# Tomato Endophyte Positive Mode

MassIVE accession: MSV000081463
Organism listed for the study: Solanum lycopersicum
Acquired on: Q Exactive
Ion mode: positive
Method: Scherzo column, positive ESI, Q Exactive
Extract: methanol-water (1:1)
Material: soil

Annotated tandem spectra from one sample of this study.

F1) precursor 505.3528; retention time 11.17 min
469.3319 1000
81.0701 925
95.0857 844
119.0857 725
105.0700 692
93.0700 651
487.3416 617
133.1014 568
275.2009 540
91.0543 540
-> Ion formula C30H49O6+; adduct and structure open.
Fragment ions: 81.0701 = C6H9+; 91.0543 = C7H7+; 93.0700 = C7H9+; 95.0857 = C7H11+; 105.0700 = C8H9+; 119.0857 = C9H11+; 133.1014 = C10H13+; 275.2009 = C18H27O2+; 469.3319 = C30H45O4+ (loss of 2 H2O); 487.3416 = C30H47O5+ (loss of H2O)

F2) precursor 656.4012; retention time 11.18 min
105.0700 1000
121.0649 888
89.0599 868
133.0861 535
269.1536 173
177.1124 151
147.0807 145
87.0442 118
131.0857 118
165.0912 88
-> C34H58NO11+; most likely C34H54O11 as [M+NH4]+. No structure assigned.
Candidates for C34H54O11 [M+NH4]+, with the chance of each: CC(c1ccccc1)c1ccc(OCCOCCOCCOCCOCCOCCOCCOCCOCCOCCO)cc1 (in silico) (0.08); CC(c1ccccc1)c1ccccc1OCCOCCOCCOCCOCCOCCOCCOCCOCCOCCO (in silico) (0.03); something else (0.89)
Fragment ions: 87.0442 = C4H7O2+; 89.0599 = C4H9O2+; 105.0700 = C8H9+; 121.0649 = C8H9O+; 131.0857 = C10H11+; 133.0861 = C6H13O3+; 147.0807 = C10H11O+; 165.0912 = C10H13O2+; 177.1124 = C8H17O4+; 269.1536 = C18H21O2+

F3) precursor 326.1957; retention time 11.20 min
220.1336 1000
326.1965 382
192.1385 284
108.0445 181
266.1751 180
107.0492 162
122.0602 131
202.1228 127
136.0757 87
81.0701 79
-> Ion formula probably C17H28NO5+.
Fragment ions: 81.0701 = C6H9+; 107.0492 = C7H7O+; 108.0445 = C6H6NO+; 122.0602 = C7H8NO+; 136.0757 = C8H10NO+; 192.1385 = C12H18NO+; 220.1336 = C13H18NO2+; 266.1751 = C15H24NO3+ (loss of C2H4O2); 326.1965 = C17H28NO5+ precursor

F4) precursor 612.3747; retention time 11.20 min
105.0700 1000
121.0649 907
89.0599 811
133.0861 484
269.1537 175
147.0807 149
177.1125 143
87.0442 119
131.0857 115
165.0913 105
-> C32H54NO10+; most likely C32H50O10 as [M+NH4]+. No structure assigned.
Candidates for C32H50O10 [M+NH4]+, with the chance of each: CC(c1ccccc1)c1ccc(OCCOCCOCCOCCOCCOCCOCCOCCOCCO)cc1 (in silico) (0.09); OCCOCCOCCOCCOCCOCCOCCOCCOCCOc1ccccc1CCc1ccccc1 (in silico) (0.03); something else (0.88)
Fragment ions: 87.0442 = C4H7O2+; 89.0599 = C4H9O2+; 105.0700 = C8H9+; 121.0649 = C8H9O+; 131.0857 = C10H11+; 133.0861 = C6H13O3+; 147.0807 = C10H11O+; 165.0913 = C10H13O2+; 177.1125 = C8H17O4+; 269.1537 = C18H21O2+

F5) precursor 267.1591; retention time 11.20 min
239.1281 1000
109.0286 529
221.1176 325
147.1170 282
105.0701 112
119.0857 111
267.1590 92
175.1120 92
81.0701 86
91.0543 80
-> C15H23O4+; most likely C15H22O4 as [M+H]+. No structure assigned. Class: Fatty Acyls.
Candidates for C15H22O4 [M+H]+, with the chance of each: CCOC(=O)CCCCCCCc1ccc(C=O)o1 (in silico) (0.15); something else (0.85)
Fragment ions: 81.0701 = C6H9+; 91.0543 = C7H7+; 105.0701 = C8H9+; 109.0286 = C6H5O2+; 119.0857 = C9H11+; 147.1170 = C11H15+; 175.1120 = C12H15O+ (loss of C3H8O3); 221.1176 = C13H17O3+ (loss of C2H6O); 239.1281 = C13H19O4+ (loss of C2H4); 267.1590 = C15H23O4+ precursor

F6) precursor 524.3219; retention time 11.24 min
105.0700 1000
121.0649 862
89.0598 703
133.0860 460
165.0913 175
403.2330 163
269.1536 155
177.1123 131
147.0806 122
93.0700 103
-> Ion formula probably C28H46NO8+.
Fragment ions: 93.0700 = C7H9+; 105.0700 = C8H9+; 121.0649 = C8H9O+; 147.0806 = C10H11O+; 165.0913 = C10H13O2+; 269.1536 = C18H21O2+; 403.2330 = C20H35O8+

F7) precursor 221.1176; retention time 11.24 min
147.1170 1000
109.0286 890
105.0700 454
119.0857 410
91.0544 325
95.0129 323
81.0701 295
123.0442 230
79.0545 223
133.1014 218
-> Ion formula C13H17O3+; adduct and structure open. Co-elutes with F5, which gives this ion as a fragment: possibly formed in the source.
Fragment ions: 79.0545 = C6H7+; 81.0701 = C6H9+; 91.0544 = C7H7+; 95.0129 = C5H3O2+; 105.0700 = C8H9+; 109.0286 = C6H5O2+; 119.0857 = C9H11+; 123.0442 = C7H7O2+ (loss of C6H10O); 133.1014 = C10H13+ (loss of C3H4O3); 147.1170 = C11H15+ (loss of C2H2O3)

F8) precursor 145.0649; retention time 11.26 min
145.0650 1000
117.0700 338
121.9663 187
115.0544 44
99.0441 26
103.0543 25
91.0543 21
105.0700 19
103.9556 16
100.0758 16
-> Ion formula C10H9O+; adduct and structure open.
Fragment ions: 91.0543 = C7H7+ (loss of C3H2O); 103.0543 = C8H7+ (loss of C2H2O); 115.0544 = C9H7+ (loss of CH2O); 117.0700 = C9H9+ (loss of CO); 145.0650 = C10H9O+ precursor

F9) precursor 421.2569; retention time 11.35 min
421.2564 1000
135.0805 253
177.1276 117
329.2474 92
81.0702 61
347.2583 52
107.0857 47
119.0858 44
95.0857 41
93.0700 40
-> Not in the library, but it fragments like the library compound (CC(=O)OC1C(=O)C(C)=C(CCC(C)CC(=O)O)C2(C)CCCC(C)(C)C12) offset by +42.0106 = +C2H2O. Ion C24H37O6+, neutral C24H36O6. Treat the relationship as a lead only.
Fragment ions: 81.0702 = C6H9+; 93.0700 = C7H9+; 95.0857 = C7H11+; 107.0857 = C8H11+; 119.0858 = C9H11+; 135.0805 = C9H11O+; 177.1276 = C12H17O+; 421.2564 = C24H37O6+ precursor

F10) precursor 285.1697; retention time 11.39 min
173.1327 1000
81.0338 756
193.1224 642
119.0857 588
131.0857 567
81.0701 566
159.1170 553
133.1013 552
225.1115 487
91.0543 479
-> C15H25O5+; most likely C15H24O5 as [M+H]+. No structure assigned.
Fragment ions: 81.0338 = C5H5O+; 81.0701 = C6H9+; 91.0543 = C7H7+; 119.0857 = C9H11+; 131.0857 = C10H11+; 133.1013 = C10H13+; 159.1170 = C12H15+; 173.1327 = C13H17+; 193.1224 = C12H17O2+ (loss of C3H8O3); 225.1115 = C12H17O4+ (loss of C3H8O)

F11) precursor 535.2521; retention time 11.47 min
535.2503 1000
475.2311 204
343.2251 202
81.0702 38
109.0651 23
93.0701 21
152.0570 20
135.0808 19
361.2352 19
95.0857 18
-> C26H40NaO10+; most likely C26H40O10 as [M+Na]+. No structure assigned.
Fragment ions: 81.0702 = C6H9+; 93.0701 = C7H9+; 95.0857 = C7H11+; 109.0651 = C7H9O+; 135.0808 = C9H11O+; 343.2251 = C20H32NaO3+; 361.2352 = C20H34NaO4+; 475.2311 = C24H36NaO8+ (loss of C2H4O2); 535.2503 = C26H40NaO10+ precursor

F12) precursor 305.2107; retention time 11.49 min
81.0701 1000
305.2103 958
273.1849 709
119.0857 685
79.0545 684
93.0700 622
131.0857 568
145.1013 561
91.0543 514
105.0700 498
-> Ion formula C19H29O3+; adduct and structure open.
Fragment ions: 79.0545 = C6H7+; 81.0701 = C6H9+; 91.0543 = C7H7+; 93.0700 = C7H9+; 105.0700 = C8H9+; 119.0857 = C9H11+; 131.0857 = C10H11+; 145.1013 = C11H13+; 273.1849 = C18H25O2+ (loss of CH4O); 305.2103 = C19H29O3+ precursor

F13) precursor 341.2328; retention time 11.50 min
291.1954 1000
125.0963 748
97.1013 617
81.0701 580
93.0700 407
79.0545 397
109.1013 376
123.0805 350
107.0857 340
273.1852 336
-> Ion formula C19H33O5+; adduct and structure open.
Fragment ions: 79.0545 = C6H7+; 81.0701 = C6H9+; 93.0700 = C7H9+; 97.1013 = C7H13+; 107.0857 = C8H11+; 109.1013 = C8H13+; 123.0805 = C8H11O+; 125.0963 = C8H13O+; 273.1852 = C18H25O2+ (loss of CH8O3); 291.1954 = C18H27O3+ (loss of CH6O2)

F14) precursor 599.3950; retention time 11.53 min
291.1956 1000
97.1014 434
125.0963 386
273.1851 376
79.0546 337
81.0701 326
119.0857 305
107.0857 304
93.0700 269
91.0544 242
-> Ion formula C36H55O7+; adduct and structure open.
Fragment ions: 79.0546 = C6H7+; 81.0701 = C6H9+; 91.0544 = C7H7+; 93.0700 = C7H9+; 97.1014 = C7H13+; 107.0857 = C8H11+; 119.0857 = C9H11+; 125.0963 = C8H13O+; 273.1851 = C18H25O2+; 291.1956 = C18H27O3+

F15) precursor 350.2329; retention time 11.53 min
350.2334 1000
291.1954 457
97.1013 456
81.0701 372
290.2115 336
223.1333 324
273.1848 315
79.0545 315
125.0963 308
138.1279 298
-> Ion formula C20H32NO4+; adduct and structure open.
Fragment ions: 79.0545 = C6H7+; 81.0701 = C6H9+; 97.1013 = C7H13+; 125.0963 = C8H13O+; 138.1279 = C9H16N+; 223.1333 = C13H19O3+; 273.1848 = C18H25O2+ (loss of C2H7NO2); 290.2115 = C18H28NO2+ (loss of C2H4O2); 291.1954 = C18H27O3+ (loss of C2H5NO); 350.2334 = C20H32NO4+ precursor

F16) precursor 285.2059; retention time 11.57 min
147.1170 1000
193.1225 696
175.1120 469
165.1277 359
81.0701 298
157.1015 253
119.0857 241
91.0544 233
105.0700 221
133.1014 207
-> C16H29O4+; most likely C16H28O4 as [M+H]+. No structure assigned.
Candidates for C16H28O4 [M+H]+, with the chance of each: CCOC(=O)C=CCCCCCCCCC(=O)OCC (in silico) (0.15); diethyl 6-methylideneundecanedioate, C=C(CCCCC(=O)OCC)CCCCC(=O)OCC (0.08); something else (0.77)
Fragment ions: 81.0701 = C6H9+; 91.0544 = C7H7+; 105.0700 = C8H9+; 119.0857 = C9H11+; 133.1014 = C10H13+; 147.1170 = C11H15+; 165.1277 = C11H17O+

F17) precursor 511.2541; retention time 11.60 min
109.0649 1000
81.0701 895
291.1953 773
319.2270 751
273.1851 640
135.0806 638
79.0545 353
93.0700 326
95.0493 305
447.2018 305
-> Ion formula C26H39O10+; adduct and structure open.
Fragment ions: 79.0545 = C6H7+; 81.0701 = C6H9+; 93.0700 = C7H9+; 95.0493 = C6H7O+; 109.0649 = C7H9O+; 135.0806 = C9H11O+; 273.1851 = C18H25O2+; 291.1953 = C18H27O3+; 319.2270 = C20H31O3+; 447.2018 = C24H31O8+ (loss of C2H8O2)

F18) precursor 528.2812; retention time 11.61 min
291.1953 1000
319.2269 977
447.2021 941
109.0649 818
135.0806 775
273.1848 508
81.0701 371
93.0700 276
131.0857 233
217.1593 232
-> C26H42NO10+; most likely C26H38O10 as [M+NH4]+. No structure assigned.
Fragment ions: 81.0701 = C6H9+; 93.0700 = C7H9+; 109.0649 = C7H9O+; 131.0857 = C10H11+; 135.0806 = C9H11O+; 217.1593 = C15H21O+; 273.1848 = C18H25O2+; 291.1953 = C18H27O3+; 319.2269 = C20H31O3+; 447.2021 = C24H31O8+ (loss of C2H11NO2)

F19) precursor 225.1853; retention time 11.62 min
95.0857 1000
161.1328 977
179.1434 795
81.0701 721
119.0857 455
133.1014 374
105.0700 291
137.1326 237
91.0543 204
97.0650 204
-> Ion formula C14H25O2+; adduct and structure open.
Fragment ions: 81.0701 = C6H9+; 91.0543 = C7H7+; 95.0857 = C7H11+; 97.0650 = C6H9O+; 105.0700 = C8H9+; 119.0857 = C9H11+; 137.1326 = C10H17+ (loss of C4H8O2); 161.1328 = C12H17+ (loss of C2H8O2); 179.1434 = C12H19O+ (loss of C2H6O)

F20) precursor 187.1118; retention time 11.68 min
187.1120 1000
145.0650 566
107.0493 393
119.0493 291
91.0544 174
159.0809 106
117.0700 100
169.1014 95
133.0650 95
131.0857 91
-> Ion formula C13H15O+; adduct and structure open.
Fragment ions: 91.0544 = C7H7+ (loss of C6H8O); 107.0493 = C7H7O+ (loss of C6H8); 117.0700 = C9H9+ (loss of C4H6O); 119.0493 = C8H7O+ (loss of C5H8); 131.0857 = C10H11+ (loss of C3H4O); 133.0650 = C9H9O+ (loss of C4H6); 145.0650 = C10H9O+ (loss of C3H6); 159.0809 = C11H11O+ (loss of C2H4); 169.1014 = C13H13+ (loss of H2O); 187.1120 = C13H15O+ precursor

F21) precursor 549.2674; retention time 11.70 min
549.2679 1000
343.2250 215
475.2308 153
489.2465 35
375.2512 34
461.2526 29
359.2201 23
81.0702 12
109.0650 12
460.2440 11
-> C27H42NaO10+; most likely C27H42O10 as [M+Na]+. No structure assigned.
Fragment ions: 81.0702 = C6H9+; 109.0650 = C7H9O+; 343.2250 = C20H32NaO3+; 359.2201 = C20H32NaO4+; 375.2512 = C21H36NaO4+; 475.2308 = C24H36NaO8+ (loss of C3H6O2); 489.2465 = C25H38NaO8+ (loss of C2H4O2); 549.2679 = C27H42NaO10+ precursor

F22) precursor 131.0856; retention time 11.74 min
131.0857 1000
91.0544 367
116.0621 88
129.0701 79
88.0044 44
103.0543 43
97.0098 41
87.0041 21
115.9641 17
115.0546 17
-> Ion formula C10H11+; adduct and structure open.
Fragment ions: 91.0544 = C7H7+ (loss of C3H4); 103.0543 = C8H7+ (loss of C2H4); 115.0546 = C9H7+ (loss of CH4); 116.0621 = C9H8+•; 131.0857 = C10H11+ precursor

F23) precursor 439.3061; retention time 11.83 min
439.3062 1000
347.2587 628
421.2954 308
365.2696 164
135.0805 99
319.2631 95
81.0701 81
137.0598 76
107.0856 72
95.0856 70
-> Ion formula C25H43O6+; adduct and structure open.
Fragment ions: 81.0701 = C6H9+; 95.0856 = C7H11+; 107.0856 = C8H11+; 135.0805 = C9H11O+; 137.0598 = C8H9O2+; 319.2631 = C21H35O2+; 347.2587 = C22H35O3+ (loss of C3H8O3); 365.2696 = C22H37O4+ (loss of C3H6O2); 421.2954 = C25H41O5+ (loss of H2O); 439.3062 = C25H43O6+ precursor

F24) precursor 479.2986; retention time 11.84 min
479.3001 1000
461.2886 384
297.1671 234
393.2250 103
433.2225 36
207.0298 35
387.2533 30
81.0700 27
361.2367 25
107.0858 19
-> C25H44NaO7+; most likely C25H44O7 as [M+Na]+. No structure assigned.
Fragment ions: 81.0700 = C6H9+; 107.0858 = C8H11+; 297.1671 = C14H26NaO5+; 387.2533 = C24H35O4+ (loss of CH9NaO3); 393.2250 = C20H34NaO6+ (loss of C5H10O); 461.2886 = C25H42NaO6+ (loss of H2O); 479.3001 = C25H44NaO7+ precursor

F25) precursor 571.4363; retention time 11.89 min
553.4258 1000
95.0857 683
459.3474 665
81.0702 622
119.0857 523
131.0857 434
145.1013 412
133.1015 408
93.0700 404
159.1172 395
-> Ion formula C36H59O5+; adduct and structure open.
Fragment ions: 81.0702 = C6H9+; 93.0700 = C7H9+; 95.0857 = C7H11+; 119.0857 = C9H11+; 131.0857 = C10H11+; 133.1015 = C10H13+; 145.1013 = C11H13+; 159.1172 = C12H15+; 459.3474 = C29H47O4+; 553.4258 = C36H57O4+ (loss of H2O)

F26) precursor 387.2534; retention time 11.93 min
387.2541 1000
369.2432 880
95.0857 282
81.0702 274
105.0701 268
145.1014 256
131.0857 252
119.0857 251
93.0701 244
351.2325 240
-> Ion formula C24H35O4+; adduct and structure open.
Fragment ions: 81.0702 = C6H9+; 93.0701 = C7H9+; 95.0857 = C7H11+; 105.0701 = C8H9+; 119.0857 = C9H11+; 131.0857 = C10H11+; 145.1014 = C11H13+; 351.2325 = C24H31O2+ (loss of 2 H2O); 369.2432 = C24H33O3+ (loss of H2O); 387.2541 = C24H35O4+ precursor

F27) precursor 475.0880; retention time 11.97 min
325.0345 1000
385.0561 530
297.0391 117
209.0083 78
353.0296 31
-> Ion formula C22H19O12+; adduct and structure open.
Fragment ions: 209.0083 = C9H5O6+; 297.0391 = C16H9O6+; 325.0345 = C17H9O7+; 385.0561 = C19H13O9+ (loss of C3H6O3)

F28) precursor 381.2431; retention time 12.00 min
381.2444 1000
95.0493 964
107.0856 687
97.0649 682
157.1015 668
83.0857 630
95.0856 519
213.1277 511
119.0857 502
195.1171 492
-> Ion formula C25H33O3+; adduct and structure open.
Fragment ions: 83.0857 = C6H11+; 95.0493 = C6H7O+; 95.0856 = C7H11+; 97.0649 = C6H9O+; 107.0856 = C8H11+; 119.0857 = C9H11+; 157.1015 = C12H13+; 195.1171 = C15H15+; 213.1277 = C15H17O+; 381.2444 = C25H33O3+ precursor

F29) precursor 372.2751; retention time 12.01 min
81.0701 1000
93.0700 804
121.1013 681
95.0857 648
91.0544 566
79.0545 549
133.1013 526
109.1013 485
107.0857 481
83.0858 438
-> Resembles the [M+NH4]+ spectrum of MG 18:3 (m/z 370.2952); the precursor differs by +O -CH2. Ion C20H38NO5+, neutral C20H34O5. The link is tentative.
Fragment ions: 79.0545 = C6H7+; 81.0701 = C6H9+; 83.0858 = C6H11+; 91.0544 = C7H7+; 93.0700 = C7H9+; 95.0857 = C7H11+; 107.0857 = C8H11+; 109.1013 = C8H13+; 121.1013 = C9H13+; 133.1013 = C10H13+

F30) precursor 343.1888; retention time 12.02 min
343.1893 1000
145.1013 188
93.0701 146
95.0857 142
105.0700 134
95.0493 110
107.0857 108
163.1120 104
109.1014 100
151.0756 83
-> Ion formula C19H28NaO4+; adduct and structure open. This ion alone may not settle the call.
Fragment ions: 93.0701 = C7H9+; 95.0493 = C6H7O+; 95.0857 = C7H11+; 105.0700 = C8H9+; 107.0857 = C8H11+; 109.1014 = C8H13+; 145.1013 = C11H13+; 151.0756 = C9H11O2+; 163.1120 = C11H15O+; 343.1893 = C19H28NaO4+ precursor
